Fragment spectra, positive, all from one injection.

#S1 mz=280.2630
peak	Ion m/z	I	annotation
1	67.055	812	C5H7+
2	69.070	186	C5H9+
3	81.070	999	C6H9+
4	93.070	259	C7H9+
5	95.085	891	C7H11+
6	107.085	202	C8H11+
7	109.101	390	C8H13+
8	121.101	193	C9H13+
9	123.117	244	C9H15+
10	137.132	196	C10H17+
Interpretation: The ion is C18H34NO+. Likely class: Fatty Acyls. (p = 1.00). Retention 5.6 min.

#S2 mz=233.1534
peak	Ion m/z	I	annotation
1	84.960	96
2	105.070	141	C8H9+
3	119.086	484	C9H11+
4	133.100	80	C10H13+
5	145.065	92	C10H9O+ (C5H12O lost)
6	149.061	81
7	163.075	446	C10H11O2+ (C5H10 lost)
8	176.938	81
9	177.090	129	C11H13O2+ (C4H8 lost)
10	233.154	999	C15H21O2+ precursor
Interpretation: The ion is C15H21O2+. (p = 1.00). Retention 5.8 min.

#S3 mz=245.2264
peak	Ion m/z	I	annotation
1	81.070	240	C6H9+
2	91.054	266	C7H7+
3	93.070	125	C7H9+
4	95.086	221	C7H11+
5	119.086	272	C9H11+
6	133.101	438	C10H13+
7	147.117	291	C11H15+ (C7H14 lost)
8	161.133	297	C12H17+ (C6H12 lost)
9	175.148	224	C13H19+ (C5H10 lost)
10	245.227	999	C18H29+ precursor
Interpretation: The ion is C18H29+. (p = 1.00). Retention 6.0 min.

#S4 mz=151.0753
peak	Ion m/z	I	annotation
1	79.054	88	C6H7+ (C3H4O2 lost)
2	95.086	75	C7H11+ (C2O2 lost)
3	100.024	92
4	105.070	999	C8H9+ (CH2O2 lost)
5	109.076	113
6	110.071	96
7	128.019	101
8	133.065	541	C9H9O+ (H2O lost)
9	134.071	95
10	151.075	674	C9H11O2+ precursor
Interpretation: Likely formula C9H10O2 ([M+H]+, ion C9H11O2+). (p = 0.94). Retention 6.1 min.
Chance of each structure for C9H10O2 [M+H]+: Hydrocinnamic acid, O=C(O)CCc1ccccc1 (0.21); 3-methyl-4,5-dihydro-3H-2-benzofuran-1-one, CC1OC(=O)C2=C1CCC=C2 (0.04); CC(=O)c1cc(C)ccc1O (0.03); none of these (0.72)

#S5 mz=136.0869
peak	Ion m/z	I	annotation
1	70.942	80
2	81.070	41	C6H9+ (CHN3 lost)
3	91.054	82
4	95.060	149	C5H7N2+ (C2H3N lost)
5	96.068	92
6	107.049	63	C5H5N3+•
7	109.076	344	C6H9N2+ (HCN lost)
8	111.968	70
9	119.060	59	C7H7N2+ (NH3 lost)
10	136.086	999	C7H10N3+ precursor
Interpretation: The ion is C7H10N3+. (p = 1.00). Retention 6.2 min.

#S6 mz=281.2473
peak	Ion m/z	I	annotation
1	55.055	334	C4H7+
2	57.070	503	C4H9+
3	67.054	386	C5H7+
4	69.070	540	C5H9+
5	81.070	573	C6H9+
6	83.086	999	C6H11+
7	95.085	594	C7H11+
8	97.101	999	C7H13+
9	109.101	370	C8H13+
10	181.100	313
Interpretation: The ion is C18H33O2+. (p = 1.00). Retention 5.9 min.

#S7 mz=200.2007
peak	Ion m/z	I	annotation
1	57.070	59	C4H9+
2	74.060	25	C3H8NO+
3	74.097	266	C4H12N+
4	78.917	30
5	88.076	160	C4H10NO+
6	100.076	63	C5H10NO+
7	102.091	119	C5H12NO+ (C7H14 lost)
8	117.959	223
9	135.970	31
10	200.201	999	C12H26NO+ precursor
Interpretation: Likely formula C12H25NO ([M+H]+, ion C12H26NO+). (p = 0.99). Retention 6.0 min.
Chance of each structure for C12H25NO [M+H]+: N,N-diethyloctanamide, CCCCCCCC(=O)N(CC)CC (0.09); Dodecanamide, CCCCCCCCCCCC(N)=O (0.07); none of these (0.84)

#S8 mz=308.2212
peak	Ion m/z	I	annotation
1	71.086	81	C5H11+
2	97.101	107	C7H13+
3	99.080	172	C6H11O+
4	107.085	176	C8H11+
5	125.096	233	C8H13O+
6	164.107	999	C10H14NO+
7	189.112	77
8	192.138	933	C12H18NO+
9	290.211	933	C18H28NO2+ (H2O lost)
10	308.222	92	C18H30NO3+ precursor
Interpretation: Likely formula C18H29NO3 ([M+H]+, ion C18H30NO3+). (p = 0.92). Retention 6.1 min.

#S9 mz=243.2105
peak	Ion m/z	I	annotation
1	95.086	80	C7H11+
2	105.070	84	C8H9+
3	121.101	96	C9H13+
4	131.086	138	C10H11+
5	145.100	80	C11H13+ (C7H14 lost)
6	147.117	117	C11H15+ (C7H12 lost)
7	159.117	72	C12H15+ (C6H12 lost)
8	173.132	131	C13H17+ (C5H10 lost)
9	187.148	110	C14H19+ (C4H8 lost)
10	243.210	999	C18H27+ precursor
Interpretation: The ion is C18H27+. (p = 0.99). Retention 5.6 min.

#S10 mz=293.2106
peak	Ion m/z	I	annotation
1	81.070	97	C6H9+
2	93.070	57	C7H9+
3	95.049	133	C6H7O+
4	95.086	96	C7H11+
5	99.080	53	C6H11O+
6	151.112	197	C10H15O+
7	177.128	49	C12H17O+
8	237.149	53	C14H21O3+ (C4H8 lost)
9	275.200	57	C18H27O2+ (H2O lost)
10	293.210	999	C18H29O3+ precursor
Interpretation: The ion is C18H29O3+. (p = 1.00). Retention 6.1 min.

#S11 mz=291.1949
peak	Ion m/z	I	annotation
1	57.070	912	C4H9+
2	67.054	263	C5H7+
3	85.065	938	C5H9O+
4	109.101	243	C8H13+
5	137.096	263	C9H13O+
6	165.091	224	C10H13O2+
7	179.106	255	C11H15O2+
8	207.138	326	C13H19O2+ (C5H8O lost)
9	273.185	393	C18H25O2+ (H2O lost)
10	291.195	999	C18H27O3+ precursor
Interpretation: The ion is C18H27O3+. (p = 0.99). Retention 5.6 min.

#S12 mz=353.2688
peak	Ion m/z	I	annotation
1	67.055	622	C5H7+
2	81.070	989	C6H9+
3	93.070	566	C7H9+
4	95.086	926	C7H11+
5	107.086	481	C8H11+
6	109.101	420	C8H13+
7	121.101	446	C9H13+
8	135.117	428	C10H15+
9	243.211	416	C18H27+
10	261.221	999	C18H29O+ (C3H8O3 lost)
Interpretation: Lipid MG 18:3 (C21H36O4, [M+H]+); chains and positions are not fixed. (p = 0.93). Retention 5.8 min.

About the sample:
Source given for the study: C57BL/6N
Acquired on: Q Exactive
Preparation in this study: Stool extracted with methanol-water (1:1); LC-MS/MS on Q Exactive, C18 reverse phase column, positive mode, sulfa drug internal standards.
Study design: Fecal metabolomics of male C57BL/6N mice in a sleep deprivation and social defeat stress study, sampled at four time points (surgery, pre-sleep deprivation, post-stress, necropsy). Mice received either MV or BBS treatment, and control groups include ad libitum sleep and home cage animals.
Time: necropsy
Latitude and longitude as deposited: 42.06 N, 87.67 W
Method: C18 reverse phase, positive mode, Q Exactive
Extract: methanol-water (1:1)
Material: rodent bedding
Data set: ONR Primary - Stool
